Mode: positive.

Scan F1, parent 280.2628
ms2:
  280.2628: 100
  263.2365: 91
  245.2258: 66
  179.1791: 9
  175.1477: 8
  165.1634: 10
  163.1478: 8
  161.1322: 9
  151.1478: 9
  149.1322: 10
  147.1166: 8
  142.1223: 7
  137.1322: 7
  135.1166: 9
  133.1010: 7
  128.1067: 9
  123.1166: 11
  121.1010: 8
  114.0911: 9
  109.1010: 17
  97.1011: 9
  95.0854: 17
Ion formula C18H34NO+; adduct and structure open. Confidence 1.00. tR 29.0 min.
Peak formulas, by exact mass: 95.0854 C7H11+ | 97.1011 C7H13+ | 109.1010 C8H13+ | 114.0911 C6H12NO+ | 121.1010 C9H13+ | 123.1166 C9H15+ | 128.1067 C7H14NO+ | 133.1010 C10H13+ | 135.1166 C10H15+ | 137.1322 C10H17+ | 142.1223 C8H16NO+ | 147.1166 C11H15+ | 149.1322 C11H17+ | 151.1478 C11H19+ | 163.1478 C12H19+ | 165.1634 C12H21+ | 179.1791 C13H23+ | 245.2258 C18H29+ (loss of H2O + NH3) | 263.2365 C18H31O+ (loss of NH3) | 280.2628 C18H34NO+ precursor

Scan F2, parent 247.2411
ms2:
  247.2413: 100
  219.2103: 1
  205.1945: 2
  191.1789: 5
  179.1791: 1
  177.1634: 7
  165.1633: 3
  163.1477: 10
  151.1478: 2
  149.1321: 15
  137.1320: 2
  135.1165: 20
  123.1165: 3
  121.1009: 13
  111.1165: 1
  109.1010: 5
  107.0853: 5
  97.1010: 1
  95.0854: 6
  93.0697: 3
Ion formula C18H31+; adduct and structure open. Confidence 1.00. tR 27.1 min.
Peak formulas, by exact mass: 93.0697 C7H9+ | 95.0854 C7H11+ | 97.1010 C7H13+ | 107.0853 C8H11+ | 109.1010 C8H13+ | 121.1009 C9H13+ | 123.1165 C9H15+ | 135.1165 C10H15+ | 137.1320 C10H17+ | 149.1321 C11H17+ (loss of C7H14) | 151.1478 C11H19+ (loss of C7H12) | 163.1477 C12H19+ (loss of C6H12) | 165.1633 C12H21+ (loss of C6H10) | 177.1634 C13H21+ (loss of C5H10) | 179.1791 C13H23+ (loss of C5H8) | 191.1789 C14H23+ (loss of C4H8) | 205.1945 C15H25+ (loss of C3H6) | 247.2413 C18H31+ precursor

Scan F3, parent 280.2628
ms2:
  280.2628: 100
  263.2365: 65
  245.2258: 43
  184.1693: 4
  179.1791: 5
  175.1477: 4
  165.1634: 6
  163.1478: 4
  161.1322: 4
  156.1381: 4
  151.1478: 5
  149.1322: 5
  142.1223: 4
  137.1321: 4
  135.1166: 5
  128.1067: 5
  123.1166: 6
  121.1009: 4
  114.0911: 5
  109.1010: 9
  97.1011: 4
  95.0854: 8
Ion formula C18H34NO+; adduct and structure open. Confidence 1.00. tR 27.9 min.
Peak formulas, by exact mass: 95.0854 C7H11+ | 97.1011 C7H13+ | 109.1010 C8H13+ | 114.0911 C6H12NO+ | 121.1009 C9H13+ | 123.1166 C9H15+ | 128.1067 C7H14NO+ | 135.1166 C10H15+ | 137.1321 C10H17+ | 142.1223 C8H16NO+ | 149.1322 C11H17+ | 151.1478 C11H19+ | 156.1381 C9H18NO+ | 163.1478 C12H19+ | 165.1634 C12H21+ | 179.1791 C13H23+ | 184.1693 C11H22NO+ (loss of C7H12) | 245.2258 C18H29+ (loss of H2O + NH3) | 263.2365 C18H31O+ (loss of NH3) | 280.2628 C18H34NO+ precursor

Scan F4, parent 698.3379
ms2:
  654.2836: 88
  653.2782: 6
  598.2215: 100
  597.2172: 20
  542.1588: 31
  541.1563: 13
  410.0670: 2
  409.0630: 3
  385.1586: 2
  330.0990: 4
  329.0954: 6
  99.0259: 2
Formula C38H45FN7O3P ([M+H]+), rings plus double bonds: 20. No structure assigned. tR 27.3 min.
Peak formulas, by exact mass: 541.1563 C28H23FN6O3P+ | 542.1588 C28H24FN6O3P+• | 597.2172 C32H31FN6O3P+ | 598.2215 C32H32FN6O3P+• | 653.2782 C36H39FN6O3P+ (loss of C2H7N) | 654.2836 C36H40FN6O3P+•

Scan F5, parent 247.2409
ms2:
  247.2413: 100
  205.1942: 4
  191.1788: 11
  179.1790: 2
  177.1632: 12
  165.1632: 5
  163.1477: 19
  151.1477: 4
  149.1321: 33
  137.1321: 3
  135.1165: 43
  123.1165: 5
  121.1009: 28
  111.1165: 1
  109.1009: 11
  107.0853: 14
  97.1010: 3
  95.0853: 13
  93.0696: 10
Ion formula C18H31+; adduct and structure open. Confidence 1.00. tR 29.3 min.
Peak formulas, by exact mass: 93.0696 C7H9+ | 95.0853 C7H11+ | 97.1010 C7H13+ | 107.0853 C8H11+ | 109.1009 C8H13+ | 121.1009 C9H13+ | 123.1165 C9H15+ | 135.1165 C10H15+ | 137.1321 C10H17+ | 149.1321 C11H17+ (loss of C7H14) | 151.1477 C11H19+ (loss of C7H12) | 163.1477 C12H19+ (loss of C6H12) | 165.1632 C12H21+ (loss of C6H10) | 177.1632 C13H21+ (loss of C5H10) | 179.1790 C13H23+ (loss of C5H8) | 191.1788 C14H23+ (loss of C4H8) | 205.1942 C15H25+ (loss of C3H6) | 247.2413 C18H31+ precursor

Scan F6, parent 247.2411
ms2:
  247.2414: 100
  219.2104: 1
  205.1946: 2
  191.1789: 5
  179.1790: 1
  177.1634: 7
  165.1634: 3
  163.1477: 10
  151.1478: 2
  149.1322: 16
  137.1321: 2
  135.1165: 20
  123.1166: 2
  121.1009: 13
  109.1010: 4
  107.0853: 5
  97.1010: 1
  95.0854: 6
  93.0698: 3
Ion formula C18H31+; adduct and structure open. May be an in-source fragment. Confidence 1.00. tR 28.2 min.
Peak formulas, by exact mass: 93.0698 C7H9+ | 95.0854 C7H11+ | 97.1010 C7H13+ | 107.0853 C8H11+ | 109.1010 C8H13+ | 121.1009 C9H13+ | 123.1166 C9H15+ | 135.1165 C10H15+ | 137.1321 C10H17+ | 149.1322 C11H17+ (loss of C7H14) | 151.1478 C11H19+ (loss of C7H12) | 163.1477 C12H19+ (loss of C6H12) | 165.1634 C12H21+ (loss of C6H10) | 177.1634 C13H21+ (loss of C5H10) | 179.1790 C13H23+ (loss of C5H8) | 191.1789 C14H23+ (loss of C4H8) | 205.1946 C15H25+ (loss of C3H6) | 247.2414 C18H31+ precursor

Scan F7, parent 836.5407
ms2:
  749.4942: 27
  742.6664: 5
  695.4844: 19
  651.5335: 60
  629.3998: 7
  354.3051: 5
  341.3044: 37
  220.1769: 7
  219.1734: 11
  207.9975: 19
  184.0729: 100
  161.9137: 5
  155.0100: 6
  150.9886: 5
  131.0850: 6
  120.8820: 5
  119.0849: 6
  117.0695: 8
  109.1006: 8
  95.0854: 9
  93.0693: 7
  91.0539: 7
Fragments are those of a phosphatidylserine. Mass fits PS 40:6, C46H78NO10P, as [M+H]+. Sum composition; the individual chains are not resolved. tR 27.9 min.
Peak formulas, by exact mass: 91.0539 C7H7+ | 93.0693 C7H9+ | 95.0854 C7H11+ | 109.1006 C8H13+ | 117.0695 C9H9+ | 119.0849 C9H11+ | 131.0850 C10H11+ | 155.0100 C3H8O5P+ | 219.1734 C15H23O+ | 341.3044 C21H41O3+

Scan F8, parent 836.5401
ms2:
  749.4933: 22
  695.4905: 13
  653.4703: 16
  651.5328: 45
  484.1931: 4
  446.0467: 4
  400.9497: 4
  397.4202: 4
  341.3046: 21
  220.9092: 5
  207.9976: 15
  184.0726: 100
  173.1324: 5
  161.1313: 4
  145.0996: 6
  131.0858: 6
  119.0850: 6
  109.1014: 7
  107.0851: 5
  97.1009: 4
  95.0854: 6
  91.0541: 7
Level 3: PS 40:6 | C46H78NO10P | [M+H]+. tR 30.1 min.
Peak formulas, by exact mass: 91.0541 C7H7+ | 95.0854 C7H11+ | 97.1009 C7H13+ | 107.0851 C8H11+ | 109.1014 C8H13+ | 119.0850 C9H11+ | 131.0858 C10H11+ | 161.1313 C12H17+ | 173.1324 C13H17+ | 341.3046 C21H41O3+ | 695.4905 C39H70NO7P+•

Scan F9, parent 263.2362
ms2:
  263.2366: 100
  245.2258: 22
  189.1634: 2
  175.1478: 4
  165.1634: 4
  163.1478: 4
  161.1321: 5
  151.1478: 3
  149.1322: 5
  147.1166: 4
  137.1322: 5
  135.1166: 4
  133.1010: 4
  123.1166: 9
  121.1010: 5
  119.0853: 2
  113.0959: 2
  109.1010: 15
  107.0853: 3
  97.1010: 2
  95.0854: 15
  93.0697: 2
Ion formula C18H31O+; adduct and structure open. Class: Fatty Acyls. Confidence 1.00. tR 27.4 min.
Peak formulas, by exact mass: 93.0697 C7H9+ | 95.0854 C7H11+ | 97.1010 C7H13+ | 107.0853 C8H11+ | 109.1010 C8H13+ | 113.0959 C7H13O+ | 119.0853 C9H11+ | 121.1010 C9H13+ | 123.1166 C9H15+ | 133.1010 C10H13+ | 135.1166 C10H15+ | 137.1322 C10H17+ | 147.1166 C11H15+ | 149.1322 C11H17+ | 151.1478 C11H19+ | 161.1321 C12H17+ | 163.1478 C12H19+ | 165.1634 C12H21+ (loss of C6H10O) | 175.1478 C13H19+ (loss of C5H12O) | 189.1634 C14H21+ (loss of C4H10O) | 245.2258 C18H29+ (loss of H2O) | 263.2366 C18H31O+ precursor

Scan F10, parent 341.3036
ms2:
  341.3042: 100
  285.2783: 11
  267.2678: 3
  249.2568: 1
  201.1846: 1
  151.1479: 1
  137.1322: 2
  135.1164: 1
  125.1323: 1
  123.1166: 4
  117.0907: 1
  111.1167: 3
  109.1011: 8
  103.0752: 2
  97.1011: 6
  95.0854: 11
Ion formula C21H41O3+; adduct and structure open. Class: Glycerolipids. May be an in-source fragment. Confidence 1.00. tR 30.0 min.
Peak formulas, by exact mass: 95.0854 C7H11+ | 97.1011 C7H13+ | 103.0752 C5H11O2+ | 109.1011 C8H13+ | 111.1167 C8H15+ | 117.0907 C6H13O2+ | 123.1166 C9H15+ | 125.1323 C9H17+ | 135.1164 C10H15+ | 137.1322 C10H17+ | 151.1479 C11H19+ | 201.1846 C12H25O2+ | 249.2568 C18H33+ (loss of C3H8O3) | 267.2678 C18H35O+ (loss of C3H6O2) | 285.2783 C18H37O2+ (loss of C3H4O) | 341.3042 C21H41O3+ precursor

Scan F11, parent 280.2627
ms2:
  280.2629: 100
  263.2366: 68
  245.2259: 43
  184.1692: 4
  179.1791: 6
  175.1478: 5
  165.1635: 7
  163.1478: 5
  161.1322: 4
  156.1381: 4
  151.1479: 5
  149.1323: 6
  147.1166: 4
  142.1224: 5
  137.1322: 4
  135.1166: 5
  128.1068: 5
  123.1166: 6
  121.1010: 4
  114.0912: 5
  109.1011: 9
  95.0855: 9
Ion formula C18H34NO+; adduct and structure open. Confidence 1.00. tR 30.0 min.
Peak formulas, by exact mass: 95.0855 C7H11+ | 109.1011 C8H13+ | 114.0912 C6H12NO+ | 121.1010 C9H13+ | 123.1166 C9H15+ | 128.1068 C7H14NO+ | 135.1166 C10H15+ | 137.1322 C10H17+ | 142.1224 C8H16NO+ | 147.1166 C11H15+ | 149.1323 C11H17+ | 151.1479 C11H19+ | 156.1381 C9H18NO+ | 163.1478 C12H19+ | 165.1635 C12H21+ | 179.1791 C13H23+ | 184.1692 C11H22NO+ (loss of C7H12) | 245.2259 C18H29+ (loss of H2O + NH3) | 263.2366 C18H31O+ (loss of NH3) | 280.2629 C18H34NO+ precursor

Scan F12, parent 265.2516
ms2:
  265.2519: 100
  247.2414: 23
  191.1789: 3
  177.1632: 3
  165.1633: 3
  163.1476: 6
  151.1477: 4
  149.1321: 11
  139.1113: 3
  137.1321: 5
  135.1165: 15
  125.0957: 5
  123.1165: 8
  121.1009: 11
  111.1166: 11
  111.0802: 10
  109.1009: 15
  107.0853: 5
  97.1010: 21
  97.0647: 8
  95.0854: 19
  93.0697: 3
Ion formula C18H33O+; adduct and structure open. Class: Fatty Acyls. Confidence 1.00. tR 29.5 min.
Peak formulas, by exact mass: 93.0697 C7H9+ | 95.0854 C7H11+ | 97.0647 C6H9O+ | 97.1010 C7H13+ | 107.0853 C8H11+ | 109.1009 C8H13+ | 111.0802 C7H11O+ | 111.1166 C8H15+ | 121.1009 C9H13+ | 123.1165 C9H15+ | 125.0957 C8H13O+ | 135.1165 C10H15+ | 137.1321 C10H17+ | 139.1113 C9H15O+ | 149.1321 C11H17+ | 151.1477 C11H19+ | 163.1476 C12H19+ | 165.1633 C12H21+ | 177.1632 C13H21+ (loss of C5H12O) | 191.1789 C14H23+ (loss of C4H10O) | 247.2414 C18H31+ (loss of H2O) | 265.2519 C18H33O+ precursor

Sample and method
Organism or sample type: Mus musculus
Instrument: LTQ Orbitrap Velos
Study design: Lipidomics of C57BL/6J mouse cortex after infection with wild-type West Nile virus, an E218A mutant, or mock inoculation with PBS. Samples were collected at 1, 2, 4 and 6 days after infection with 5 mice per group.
Run details: time: 4 days; strain: C57BL/6J; extract: MPLEx chloroform/methanol, lipid phase; material: brain cortex; method: LC-MS/MS lipidomics, positive mode, C18 150 mm; treatment: mock (PBS)
Dataset: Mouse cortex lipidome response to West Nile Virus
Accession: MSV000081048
